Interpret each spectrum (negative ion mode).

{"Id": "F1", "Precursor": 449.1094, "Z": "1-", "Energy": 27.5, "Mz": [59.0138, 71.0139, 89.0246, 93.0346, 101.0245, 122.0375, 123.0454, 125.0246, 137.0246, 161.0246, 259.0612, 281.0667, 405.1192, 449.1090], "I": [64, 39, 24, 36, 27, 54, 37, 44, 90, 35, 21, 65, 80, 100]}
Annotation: The ion is C21H21O11-. Confidence 0.96.
Peak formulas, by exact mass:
- 59.0138 C2H3O2-
- 71.0139 C3H3O2-
- 89.0246 C3H5O3-
- 93.0346 C6H5O-
- 101.0245 C4H5O3-
- 122.0375 C7H6O2-•
- 123.0454 C7H7O2-
- 125.0246 C6H5O3-
- 137.0246 C7H5O3-
- 161.0246 C9H5O3-
- 259.0612 C14H11O5-
- 281.0667 C13H13O7-
- 405.1192 C20H21O9- (loss of CO2)
- 449.1090 precursor

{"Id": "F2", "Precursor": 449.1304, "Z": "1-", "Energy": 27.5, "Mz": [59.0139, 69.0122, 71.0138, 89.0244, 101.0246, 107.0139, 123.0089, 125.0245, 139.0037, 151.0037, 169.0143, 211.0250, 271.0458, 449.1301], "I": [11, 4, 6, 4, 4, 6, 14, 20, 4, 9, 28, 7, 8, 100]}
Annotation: The ion is C18H25O13-. Confidence 1.00.
Peak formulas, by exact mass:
- 59.0139 C2H3O2-
- 71.0138 C3H3O2-
- 89.0244 C3H5O3-
- 101.0246 C4H5O3-
- 125.0245 C6H5O3-
- 169.0143 C7H5O5-
- 211.0250 C9H7O6-
- 271.0458 C11H11O8-
- 449.1301 precursor

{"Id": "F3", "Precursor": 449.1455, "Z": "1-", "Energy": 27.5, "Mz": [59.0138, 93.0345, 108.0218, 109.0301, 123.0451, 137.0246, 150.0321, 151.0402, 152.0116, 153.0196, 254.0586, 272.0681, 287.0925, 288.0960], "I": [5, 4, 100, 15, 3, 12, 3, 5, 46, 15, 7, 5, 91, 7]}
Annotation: C22H25O10-; most likely C22H26O10 as [M-H]-. No structure assigned. Confidence 0.98.
Peak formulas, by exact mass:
- 59.0138 C2H3O2-
- 108.0218 C6H4O2-•
- 109.0301 C6H5O2-
- 137.0246 C7H5O3-
- 151.0402 C8H7O3-
- 152.0116 C7H4O4-•
- 153.0196 C7H5O4-
- 287.0925 C16H15O5-

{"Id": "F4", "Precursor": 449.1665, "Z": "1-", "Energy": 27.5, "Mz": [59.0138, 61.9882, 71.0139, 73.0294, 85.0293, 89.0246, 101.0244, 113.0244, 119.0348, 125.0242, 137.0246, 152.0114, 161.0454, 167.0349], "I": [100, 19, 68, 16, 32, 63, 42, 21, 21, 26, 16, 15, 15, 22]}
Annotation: The ion is C19H29O12-. Confidence 0.99.
Peak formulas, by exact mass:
- 59.0138 C2H3O2-
- 71.0139 C3H3O2-
- 73.0294 C3H5O2-
- 85.0293 C4H5O2-
- 89.0246 C3H5O3-
- 101.0244 C4H5O3-
- 113.0244 C5H5O3-
- 119.0348 C4H7O4-
- 125.0242 C6H5O3-
- 137.0246 C7H5O3-
- 152.0114 C7H4O4-•
- 161.0454 C6H9O5-
- 167.0349 C8H7O4-

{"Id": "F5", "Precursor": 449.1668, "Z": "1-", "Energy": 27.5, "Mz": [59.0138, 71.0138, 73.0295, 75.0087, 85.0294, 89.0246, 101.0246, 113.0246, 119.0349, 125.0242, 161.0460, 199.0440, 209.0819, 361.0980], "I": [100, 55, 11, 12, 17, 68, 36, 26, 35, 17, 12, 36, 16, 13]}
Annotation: C19H29O12-; most likely C17H26O10 as [M+CH3COO]-. No structure assigned. Confidence 0.90.
Peak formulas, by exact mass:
- 59.0138 C2H3O2-
- 71.0138 C3H3O2-
- 73.0295 C3H5O2-
- 75.0087 C2H3O3-
- 85.0294 C4H5O2-
- 89.0246 C3H5O3-
- 101.0246 C4H5O3-
- 113.0246 C5H5O3-
- 119.0349 C4H7O4-
- 125.0242 C6H5O3-
- 161.0460 C6H9O5-
- 209.0819 C11H13O4-

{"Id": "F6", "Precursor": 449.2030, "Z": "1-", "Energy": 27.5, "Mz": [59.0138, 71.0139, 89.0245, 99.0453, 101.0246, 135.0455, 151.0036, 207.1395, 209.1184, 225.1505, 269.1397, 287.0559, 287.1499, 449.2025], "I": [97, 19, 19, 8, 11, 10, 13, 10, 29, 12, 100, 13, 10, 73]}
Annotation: The ion is C20H33O11-. Confidence 1.00.
Peak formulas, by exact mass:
- 59.0138 C2H3O2-
- 71.0139 C3H3O2-
- 89.0245 C3H5O3-
- 99.0453 C5H7O2-
- 101.0246 C4H5O3-
- 135.0455 C8H7O2-
- 207.1395 C13H19O2-
- 209.1184 C12H17O3-
- 225.1505 C13H21O3-
- 269.1397 C14H21O5-
- 287.1499 C14H23O6-
- 449.2025 precursor

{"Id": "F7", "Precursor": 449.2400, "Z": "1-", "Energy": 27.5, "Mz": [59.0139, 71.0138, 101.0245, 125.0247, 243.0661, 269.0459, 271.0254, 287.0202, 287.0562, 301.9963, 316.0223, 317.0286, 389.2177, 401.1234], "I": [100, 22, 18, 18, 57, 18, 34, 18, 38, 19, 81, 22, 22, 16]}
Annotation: The ion is C21H37O10-. Confidence 0.98.
Peak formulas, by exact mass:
- 59.0139 C2H3O2-
- 71.0138 C3H3O2-
- 101.0245 C4H5O3-
- 125.0247 C6H5O3-
- 243.0661 C14H11O4-
- 389.2177 C19H33O8- (loss of C2H4O2)

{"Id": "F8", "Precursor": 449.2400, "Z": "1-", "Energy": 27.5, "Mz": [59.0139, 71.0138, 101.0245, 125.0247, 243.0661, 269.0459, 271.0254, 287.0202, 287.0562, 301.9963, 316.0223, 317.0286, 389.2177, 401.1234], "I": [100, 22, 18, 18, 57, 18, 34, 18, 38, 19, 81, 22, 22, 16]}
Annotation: The ion is C21H37O10-. Confidence 0.98.
Peak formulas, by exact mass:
- 59.0139 C2H3O2-
- 71.0138 C3H3O2-
- 101.0245 C4H5O3-
- 125.0247 C6H5O3-
- 243.0661 C14H11O4-
- 389.2177 C19H33O8- (loss of C2H4O2)

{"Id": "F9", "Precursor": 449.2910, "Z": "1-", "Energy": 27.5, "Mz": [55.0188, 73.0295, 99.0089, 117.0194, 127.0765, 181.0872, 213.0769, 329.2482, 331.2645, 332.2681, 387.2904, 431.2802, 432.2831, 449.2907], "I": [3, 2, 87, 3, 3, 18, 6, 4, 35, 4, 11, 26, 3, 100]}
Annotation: C26H41O6-; most likely C26H42O6 as [M-H]-. No structure assigned. Confidence 0.99.
Peak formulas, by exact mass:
- 99.0089 C4H3O3-
- 181.0872 C10H13O3-
- 213.0769 C10H13O5-
- 329.2482 C22H33O2-
- 331.2645 C22H35O2-
- 387.2904 C25H39O3- (loss of CH2O3)
- 431.2802 C26H39O5- (loss of H2O)
- 449.2907 precursor

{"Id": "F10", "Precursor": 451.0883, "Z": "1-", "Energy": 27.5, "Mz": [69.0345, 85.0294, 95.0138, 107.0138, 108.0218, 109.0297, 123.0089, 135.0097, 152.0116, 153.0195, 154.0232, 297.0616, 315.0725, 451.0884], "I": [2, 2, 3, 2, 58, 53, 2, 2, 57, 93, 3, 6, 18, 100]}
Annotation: C20H19O12-; most likely C20H20O12 as [M-H]-. No structure assigned. Confidence 0.97.
Chance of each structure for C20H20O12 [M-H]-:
- O=C(O)c1cc(OC2OC(COC(=O)c3cc(O)ccc3O)C(O)C(O)C2O)ccc1O (in silico) 0.13
- O=C(OCC1OC(Oc2ccc(O)cc2C(=O)O)C(O)C(O)C1O)c1cc(O)ccc1O 0.11
- none of these 0.76
Peak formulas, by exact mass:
- 108.0218 C6H4O2-•
- 109.0297 C6H5O2-
- 152.0116 C7H4O4-•
- 153.0195 C7H5O4-
- 297.0616 C13H13O8-
- 315.0725 C13H15O9-
- 451.0884 precursor

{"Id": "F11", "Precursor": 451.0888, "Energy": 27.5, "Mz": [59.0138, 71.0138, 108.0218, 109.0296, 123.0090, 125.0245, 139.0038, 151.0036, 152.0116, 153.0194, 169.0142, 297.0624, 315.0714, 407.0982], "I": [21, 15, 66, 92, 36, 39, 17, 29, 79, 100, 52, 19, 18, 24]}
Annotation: No confident match or formula.

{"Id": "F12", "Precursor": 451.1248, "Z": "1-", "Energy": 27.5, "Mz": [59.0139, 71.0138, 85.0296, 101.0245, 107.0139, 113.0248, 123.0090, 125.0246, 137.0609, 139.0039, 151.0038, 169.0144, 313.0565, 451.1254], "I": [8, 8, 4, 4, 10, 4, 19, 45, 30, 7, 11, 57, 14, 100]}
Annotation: The ion is C21H23O11-. Confidence 1.00.
Peak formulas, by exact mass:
- 59.0139 C2H3O2-
- 71.0138 C3H3O2-
- 85.0296 C4H5O2-
- 101.0245 C4H5O3-
- 113.0248 C5H5O3-
- 125.0246 C6H5O3-
- 137.0609 C8H9O2-
- 169.0144 C7H5O5-
- 313.0565 C13H13O9-
- 451.1254 precursor

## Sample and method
Organism listed for the study: Callistemon rigidus
Acquired on: Q Exactive
Dataset: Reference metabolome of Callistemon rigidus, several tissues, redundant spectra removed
